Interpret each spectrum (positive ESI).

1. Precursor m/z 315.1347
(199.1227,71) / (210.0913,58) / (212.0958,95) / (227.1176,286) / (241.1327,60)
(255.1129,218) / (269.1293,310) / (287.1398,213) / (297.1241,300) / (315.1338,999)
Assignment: Composition C17H19N2O4+; not identified further. Likely class: Tetrapyrroles and derivatives. Possibly formed in the source. Observed at 21 s.
Fragment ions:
315.1338: C17H19N2O4+ precursor
297.1241: C17H17N2O3+ loss of H2O
287.1398: C16H19N2O3+ loss of CO
269.1293: C16H17N2O2+ loss of CH2O2
255.1129: C15H15N2O2+ loss of C2H4O2
241.1327: C15H17N2O+ loss of C2H2O3
227.1176: C14H15N2O+ loss of C3H4O3
210.0913: C14H12NO+
199.1227: C13H15N2+

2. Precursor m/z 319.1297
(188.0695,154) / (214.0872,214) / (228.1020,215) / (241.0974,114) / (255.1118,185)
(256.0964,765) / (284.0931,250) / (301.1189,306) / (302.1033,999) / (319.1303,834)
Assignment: Composition C16H19N2O5+; not identified further. Possibly formed in the source. Observed at 21 s.
Fragment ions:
319.1303: C16H19N2O5+ precursor
302.1033: C16H16NO5+ loss of NH3
301.1189: C16H17N2O4+ loss of H2O
284.0931: C16H14NO4+ loss of H2O + NH3
256.0964: C15H14NO3+ loss of CH5NO2
255.1118: C15H15N2O2+ loss of CH2O2 + H2O
241.0974: C14H13N2O2+ loss of C2H6O3
228.1020: C14H14NO2+ loss of C2H5NO3
214.0872: C13H12NO2+

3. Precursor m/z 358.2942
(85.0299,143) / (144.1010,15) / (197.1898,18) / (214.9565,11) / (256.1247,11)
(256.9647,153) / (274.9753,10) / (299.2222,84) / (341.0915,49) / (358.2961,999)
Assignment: Lipid: CAR 13:0 (C20H39NO4, [M+H]+). Observed at 44 s.
Fragment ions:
358.2961: C20H40NO4+ precursor
299.2222: C17H31O4+ loss of C3H9N
197.1898: C13H25O+

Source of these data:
Organism listed for the study: Homo sapiens/Rattus norvegicus
Study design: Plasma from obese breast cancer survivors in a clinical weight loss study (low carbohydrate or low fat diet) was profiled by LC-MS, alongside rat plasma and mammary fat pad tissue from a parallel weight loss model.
Sample: method: QTOF positive mode
Study: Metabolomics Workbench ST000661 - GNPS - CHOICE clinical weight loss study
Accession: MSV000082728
